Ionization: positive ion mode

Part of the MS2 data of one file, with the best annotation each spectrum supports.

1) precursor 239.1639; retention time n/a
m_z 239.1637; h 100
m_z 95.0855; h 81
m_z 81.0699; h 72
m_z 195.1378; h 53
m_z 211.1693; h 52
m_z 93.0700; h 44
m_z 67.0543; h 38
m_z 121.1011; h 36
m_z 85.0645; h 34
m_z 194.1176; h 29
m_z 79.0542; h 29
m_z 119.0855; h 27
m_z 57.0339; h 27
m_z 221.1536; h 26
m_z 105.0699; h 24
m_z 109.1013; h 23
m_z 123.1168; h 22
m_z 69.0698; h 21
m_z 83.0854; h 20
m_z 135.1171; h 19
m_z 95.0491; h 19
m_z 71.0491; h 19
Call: Ion formula C14H23O3+; adduct and structure open. Confidence 0.99.
Peak formulas, by exact mass: 57.0339 = C3H5O+ | 67.0543 = C5H7+ | 69.0698 = C5H9+ | 71.0491 = C4H7O+ | 79.0542 = C6H7+ | 81.0699 = C6H9+ | 83.0854 = C6H11+ | 85.0645 = C5H9O+ | 93.0700 = C7H9+ | 95.0491 = C6H7O+ | 95.0855 = C7H11+ | 105.0699 = C8H9+ | 109.1013 = C8H13+ | 119.0855 = C9H11+ | 121.1011 = C9H13+ | 123.1168 = C9H15+ | 135.1171 = C10H15+ | 195.1378 = C12H19O2+ (loss of C2H4O) | 211.1693 = C13H23O2+ (loss of CO) | 221.1536 = C14H21O2+ (loss of H2O) | 239.1637 = precursor

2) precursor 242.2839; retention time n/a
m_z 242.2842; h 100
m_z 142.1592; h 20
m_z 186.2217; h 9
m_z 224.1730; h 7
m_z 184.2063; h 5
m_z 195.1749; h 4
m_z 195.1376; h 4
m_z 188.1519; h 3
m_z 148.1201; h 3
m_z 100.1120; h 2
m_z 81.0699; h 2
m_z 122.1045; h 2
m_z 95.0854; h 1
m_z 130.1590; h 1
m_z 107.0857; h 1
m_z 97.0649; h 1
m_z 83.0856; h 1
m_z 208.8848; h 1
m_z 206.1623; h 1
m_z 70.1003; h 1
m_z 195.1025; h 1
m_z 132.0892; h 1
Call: Ion formula C16H36N+; adduct and structure open. Likely class: Organonitrogen compounds. Confidence 1.00.
Peak formulas, by exact mass: 83.0856 = C6H11+ | 100.1120 = C6H14N+ | 130.1590 = C8H20N+ | 142.1592 = C9H20N+ | 184.2063 = C12H26N+ (loss of C4H10) | 186.2217 = C12H28N+ (loss of C4H8) | 242.2842 = precursor

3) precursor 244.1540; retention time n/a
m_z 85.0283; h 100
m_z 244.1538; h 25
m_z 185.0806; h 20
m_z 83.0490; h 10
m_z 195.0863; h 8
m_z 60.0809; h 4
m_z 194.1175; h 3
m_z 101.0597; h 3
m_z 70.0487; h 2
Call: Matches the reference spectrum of CAR 5:1: C12H22NO4, ion [M]+.
Peak formulas, by exact mass: 60.0809 = C3H10N+ | 83.0490 = C5H7O+ | 85.0283 = C4H5O2+ | 101.0597 = C5H9O2+ | 185.0806 = C9H13O4+ (loss of C3H9N) | 244.1538 = precursor

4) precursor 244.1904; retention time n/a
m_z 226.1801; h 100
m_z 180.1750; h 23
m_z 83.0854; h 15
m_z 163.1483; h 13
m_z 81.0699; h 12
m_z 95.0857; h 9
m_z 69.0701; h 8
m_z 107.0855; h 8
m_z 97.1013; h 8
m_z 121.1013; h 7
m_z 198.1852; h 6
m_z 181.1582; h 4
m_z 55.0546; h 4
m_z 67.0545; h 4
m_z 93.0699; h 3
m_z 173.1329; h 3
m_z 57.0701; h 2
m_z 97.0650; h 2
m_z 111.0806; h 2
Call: Ion C13H26NO3+, likely [M+H]+ of C13H25NO3; structure open. Likely class: Fatty Acyls. Confidence 0.98.
Possible structures for C13H25NO3 [M+H]+ (probability): 13-amino-13-oxotridecanoic acid, NC(=O)CCCCCCCCCCCC(=O)O (in silico) 0.21 | other 0.79
Peak formulas, by exact mass: 55.0546 = C4H7+ | 69.0701 = C5H9+ | 81.0699 = C6H9+ | 83.0854 = C6H11+ | 95.0857 = C7H11+ | 97.1013 = C7H13+ | 107.0855 = C8H11+ | 121.1013 = C9H13+ | 163.1483 = C12H19+ (loss of CH7NO3) | 180.1750 = C12H22N+ (loss of CH2O2 + H2O) | 181.1582 = C12H21O+ (loss of CH5NO2) | 198.1852 = C12H24NO+ (loss of CH2O2) | 226.1801 = C13H24NO2+ (loss of H2O)

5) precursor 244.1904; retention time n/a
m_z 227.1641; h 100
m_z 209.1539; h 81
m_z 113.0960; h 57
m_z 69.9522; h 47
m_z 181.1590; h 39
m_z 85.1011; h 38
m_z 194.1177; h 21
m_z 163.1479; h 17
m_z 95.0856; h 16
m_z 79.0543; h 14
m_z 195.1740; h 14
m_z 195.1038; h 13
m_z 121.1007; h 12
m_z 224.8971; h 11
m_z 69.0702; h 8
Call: Ion C13H26NO3+, likely [M+NH4]+ of C13H22O3; structure open. Confidence 0.91.
Peak formulas, by exact mass: 69.0702 = C5H9+ | 79.0543 = C6H7+ | 85.1011 = C6H13+ | 95.0856 = C7H11+ | 113.0960 = C7H13O+ | 121.1007 = C9H13+ | 163.1479 = C12H19+ (loss of CH7NO3) | 181.1590 = C12H21O+ (loss of CH5NO2) | 209.1539 = C13H21O2+ (loss of H2O + NH3) | 227.1641 = C13H23O3+ (loss of NH3)

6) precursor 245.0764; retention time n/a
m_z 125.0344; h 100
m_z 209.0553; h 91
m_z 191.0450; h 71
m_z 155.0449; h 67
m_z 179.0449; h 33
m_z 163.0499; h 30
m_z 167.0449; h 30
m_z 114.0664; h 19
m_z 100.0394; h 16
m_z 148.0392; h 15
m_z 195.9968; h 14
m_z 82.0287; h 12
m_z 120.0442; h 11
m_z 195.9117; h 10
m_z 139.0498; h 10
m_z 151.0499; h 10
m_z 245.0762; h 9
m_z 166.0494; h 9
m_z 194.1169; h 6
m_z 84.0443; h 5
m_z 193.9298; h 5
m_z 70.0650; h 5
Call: Neutral formula C9H12N2O6 ([M+H]+); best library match Pseudouridine, SMILES n1c(O)ncc(C2OC(CO)C(O)C2O)c1O.
Peak formulas, by exact mass: 82.0287 = C4H4NO+ | 84.0443 = C4H6NO+ | 100.0394 = C4H6NO2+ | 120.0442 = C7H6NO+ | 125.0344 = C5H5N2O2+ | 139.0498 = C6H7N2O2+ | 148.0392 = C8H6NO2+ (loss of CH7NO4) | 151.0499 = C7H7N2O2+ (loss of C2H6O4) | 155.0449 = C6H7N2O3+ (loss of C3H6O3) | 163.0499 = C8H7N2O2+ (loss of CH6O4) | 166.0494 = C8H8NO3+ (loss of CH5NO3) | 167.0449 = C7H7N2O3+ (loss of C2H6O3) | 179.0449 = C8H7N2O3+ (loss of CH6O3) | 191.0450 = C9H7N2O3+ (loss of 3 H2O) | 209.0553 = C9H9N2O4+ (loss of 2 H2O) | 245.0762 = precursor

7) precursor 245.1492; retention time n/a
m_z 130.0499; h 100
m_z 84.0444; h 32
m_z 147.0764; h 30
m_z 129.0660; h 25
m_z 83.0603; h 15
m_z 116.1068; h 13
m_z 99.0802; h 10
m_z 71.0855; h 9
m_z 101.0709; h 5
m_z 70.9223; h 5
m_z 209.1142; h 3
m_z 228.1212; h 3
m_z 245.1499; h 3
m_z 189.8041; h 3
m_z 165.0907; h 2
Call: [M+H]+ of C11H20N2O4; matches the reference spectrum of CCCCCC(=O)NC(CCC(N)=O)C(=O)O.
Peak formulas, by exact mass: 71.0855 = C5H11+ (piece *CCCCC) | 83.0603 = C4H7N2+ | 84.0444 = C4H6NO+ | 99.0802 = C6H11O+ (piece *C(=O)CCCCC) | 101.0709 = C4H9N2O+ | 116.1068 = C6H14NO+ (piece *NC(=O)CCCCC) | 129.0660 = C5H9N2O2+ | 130.0499 = C5H8NO3+ (piece *C(CCC(N)=O)C(=O)O) | 147.0764 = C5H11N2O3+ (piece *NC(CCC(N)=O)C(=O)O) | 245.1499 = precursor

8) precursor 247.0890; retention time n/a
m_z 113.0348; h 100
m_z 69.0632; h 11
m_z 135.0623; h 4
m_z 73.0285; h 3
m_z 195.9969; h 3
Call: Unknown.

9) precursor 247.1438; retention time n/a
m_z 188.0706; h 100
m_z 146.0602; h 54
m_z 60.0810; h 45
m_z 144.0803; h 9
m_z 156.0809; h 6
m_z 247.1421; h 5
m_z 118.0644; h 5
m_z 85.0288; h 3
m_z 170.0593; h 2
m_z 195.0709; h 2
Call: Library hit: Hypaphorine; C14H18N2O2; [M+H]+; C[N+](C)(C)C(Cc1c[nH]c2ccccc12)C(=O)[O-]. Isomers are not excluded.
Peak formulas, by exact mass: 60.0810 = C3H10N+ protonated trimethylamine | 118.0644 = C8H8N+ (piece *c1c[nH]c2ccccc12) | 144.0803 = C10H10N+ | 146.0602 = C9H8NO+ | 170.0593 = C11H8NO+ (loss of C3H11NO) | 188.0706 = C11H10NO2+ (loss of C3H9N) | 247.1421 = precursor

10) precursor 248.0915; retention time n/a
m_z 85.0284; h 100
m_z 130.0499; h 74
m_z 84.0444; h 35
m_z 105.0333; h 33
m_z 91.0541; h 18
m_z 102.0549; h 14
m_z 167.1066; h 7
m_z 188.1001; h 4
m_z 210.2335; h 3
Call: Ion formula C13H14NO4+; adduct and structure open. Confidence 0.98.
Peak formulas, by exact mass: 84.0444 = C4H6NO+ | 85.0284 = C4H5O2+ | 91.0541 = C7H7+ | 102.0549 = C4H8NO2+ | 105.0333 = C7H5O+ | 130.0499 = C5H8NO3+

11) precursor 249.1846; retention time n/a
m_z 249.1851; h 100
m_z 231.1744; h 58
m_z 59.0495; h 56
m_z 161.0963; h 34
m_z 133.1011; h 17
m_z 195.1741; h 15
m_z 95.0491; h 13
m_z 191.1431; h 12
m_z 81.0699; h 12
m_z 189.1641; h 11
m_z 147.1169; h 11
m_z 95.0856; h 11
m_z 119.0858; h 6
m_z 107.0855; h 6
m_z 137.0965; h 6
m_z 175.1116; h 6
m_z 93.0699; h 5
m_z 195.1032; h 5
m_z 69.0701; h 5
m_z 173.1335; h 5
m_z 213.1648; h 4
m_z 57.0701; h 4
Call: Ion formula C16H25O2+; adduct and structure open. Confidence 1.00.
Peak formulas, by exact mass: 57.0701 = C4H9+ | 59.0495 = C3H7O+ | 69.0701 = C5H9+ | 81.0699 = C6H9+ | 93.0699 = C7H9+ | 95.0491 = C6H7O+ | 95.0856 = C7H11+ | 107.0855 = C8H11+ | 119.0858 = C9H11+ | 133.1011 = C10H13+ | 137.0965 = C9H13O+ | 147.1169 = C11H15+ | 161.0963 = C11H13O+ (loss of C5H12O) | 175.1116 = C12H15O+ (loss of C4H10O) | 189.1641 = C14H21+ (loss of C2H4O2) | 191.1431 = C13H19O+ (loss of C3H6O) | 195.1741 = C13H23O+ (loss of C3H2O) | 231.1744 = C16H23O+ (loss of H2O) | 249.1851 = precursor

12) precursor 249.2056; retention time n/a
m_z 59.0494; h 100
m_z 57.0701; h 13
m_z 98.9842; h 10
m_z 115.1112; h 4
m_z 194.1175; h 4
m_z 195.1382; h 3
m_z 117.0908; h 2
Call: Ion C13H29O4+, likely [M+H]+ of C13H28O4; structure open. Confidence 0.98.
Possible structures for C13H28O4 [M+H]+ (probability): Tri(propylene glycol) butyl ether, CCCCOCC(C)OCC(C)OCC(C)O 0.11 | 2-[2-(2-butoxypropoxy)propoxy]propan-1-ol, CCCCOC(C)COC(C)COC(C)CO 0.04 | 3-[3-(3-butoxypropoxy)propoxy]propan-1-ol, CCCCOCCCOCCCOCCCO 0.03 | other 0.82
Peak formulas, by exact mass: 57.0701 = C4H9+ | 59.0494 = C3H7O+ | 115.1112 = C7H15O+
